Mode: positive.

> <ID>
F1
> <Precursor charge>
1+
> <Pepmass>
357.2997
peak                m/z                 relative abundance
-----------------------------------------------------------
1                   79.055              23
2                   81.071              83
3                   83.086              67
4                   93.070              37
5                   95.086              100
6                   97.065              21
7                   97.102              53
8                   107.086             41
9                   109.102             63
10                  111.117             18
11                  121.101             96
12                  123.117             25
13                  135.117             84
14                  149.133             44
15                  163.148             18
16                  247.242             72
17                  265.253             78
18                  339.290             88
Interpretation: MG 18:1, C21H40O4, [M+H]+ (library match). RT 10.6 min.
Assigned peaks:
- 339.290 C21H39O3+ (loss of H2O)
- 265.253 C18H33O+ (loss of C3H8O3)
- 247.242 C18H31+
- 163.148 C12H19+
- 149.133 C11H17+
- 135.117 C10H15+
- 123.117 C9H15+
- 121.101 C9H13+
- 111.117 C8H15+
- 109.102 C8H13+
- 107.086 C8H11+
- 97.102 C7H13+
- 97.065 C6H9O+
- 95.086 C7H11+
- 93.070 C7H9+
- 83.086 C6H11+
- 81.071 C6H9+

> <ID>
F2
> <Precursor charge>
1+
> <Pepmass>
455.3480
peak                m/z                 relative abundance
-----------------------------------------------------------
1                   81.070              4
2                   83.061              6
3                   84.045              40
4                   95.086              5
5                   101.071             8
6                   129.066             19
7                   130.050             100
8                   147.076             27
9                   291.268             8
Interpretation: Likely formula C25H46N2O5 ([M+H]+, ion C25H47N2O5+). Class: Carboxylic acids and derivatives. RT 10.6 min.
Assigned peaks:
- 291.268 C20H35O+
- 147.076 C5H11N2O3+
- 130.050 C5H8NO3+
- 129.066 C5H9N2O2+
- 101.071 C4H9N2O+
- 95.086 C7H11+
- 84.045 C4H6NO+
- 83.061 C4H7N2+
- 81.070 C6H9+

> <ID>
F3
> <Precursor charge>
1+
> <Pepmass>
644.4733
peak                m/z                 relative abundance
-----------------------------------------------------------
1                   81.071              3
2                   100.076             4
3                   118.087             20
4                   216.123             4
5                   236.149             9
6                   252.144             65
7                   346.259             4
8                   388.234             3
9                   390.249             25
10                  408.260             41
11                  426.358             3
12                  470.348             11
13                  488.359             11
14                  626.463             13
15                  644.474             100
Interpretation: The ion is C35H66NO9+. RT 10.6 min.
Assigned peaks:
- 644.474 precursor
- 626.463 C35H64NO8+ (loss of H2O)
- 488.359 C26H50NO7+
- 470.348 C26H48NO6+
- 426.358 C25H48NO4+
- 408.260 C19H38NO8+
- 390.249 C19H36NO7+
- 388.234 C19H34NO7+
- 346.259 C18H36NO5+
- 252.144 C10H22NO6+
- 236.149 C10H22NO5+
- 216.123 C10H18NO4+
- 118.087 C5H12NO2+
- 100.076 C5H10NO+
- 81.071 C6H9+

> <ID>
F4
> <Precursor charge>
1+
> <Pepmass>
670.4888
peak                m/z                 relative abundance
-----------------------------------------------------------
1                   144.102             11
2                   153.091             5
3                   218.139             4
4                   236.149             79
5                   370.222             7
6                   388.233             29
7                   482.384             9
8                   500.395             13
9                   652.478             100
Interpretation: Best ion formula, uncertain: C37H68NO9+. RT 10.7 min.
Assigned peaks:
- 652.478 C37H66NO8+ (loss of H2O)
- 500.395 C28H54NO6+
- 482.384 C28H52NO5+
- 388.233 C19H34NO7+
- 370.222 C19H32NO6+
- 236.149 C10H22NO5+
- 218.139 C10H20NO4+
- 153.091 C9H13O2+
- 144.102 C7H14NO2+

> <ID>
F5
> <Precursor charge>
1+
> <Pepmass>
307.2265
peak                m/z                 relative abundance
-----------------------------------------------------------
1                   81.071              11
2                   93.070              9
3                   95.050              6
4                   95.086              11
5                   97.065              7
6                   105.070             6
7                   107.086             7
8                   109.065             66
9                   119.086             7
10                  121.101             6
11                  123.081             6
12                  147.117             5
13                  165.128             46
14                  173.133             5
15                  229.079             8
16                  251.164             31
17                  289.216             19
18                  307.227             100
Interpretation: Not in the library, but it fragments like FA 18:3 offset by +27.9949 = +CO. (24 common, 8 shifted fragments) So [M+H]+ of C19H30O3. The formula is firmer than the structure. RT 10.7 min.
Assigned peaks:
- 307.227 precursor
- 289.216 C19H29O2+ (loss of H2O)
- 251.164 C15H23O3+ (loss of C4H8)
- 173.133 C13H17+
- 165.128 C11H17O+
- 147.117 C11H15+
- 123.081 C8H11O+
- 121.101 C9H13+
- 119.086 C9H11+
- 109.065 C7H9O+
- 107.086 C8H11+
- 105.070 C8H9+
- 97.065 C6H9O+
- 95.086 C7H11+
- 95.050 C6H7O+
- 93.070 C7H9+
- 81.071 C6H9+

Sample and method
Source given for the study: environmental samples
MS platform: Q Exactive
Preparation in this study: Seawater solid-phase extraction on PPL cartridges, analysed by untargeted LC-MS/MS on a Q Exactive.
Sample metadata: extract: PPL solid-phase extraction; material: coastal sea water DOM
Data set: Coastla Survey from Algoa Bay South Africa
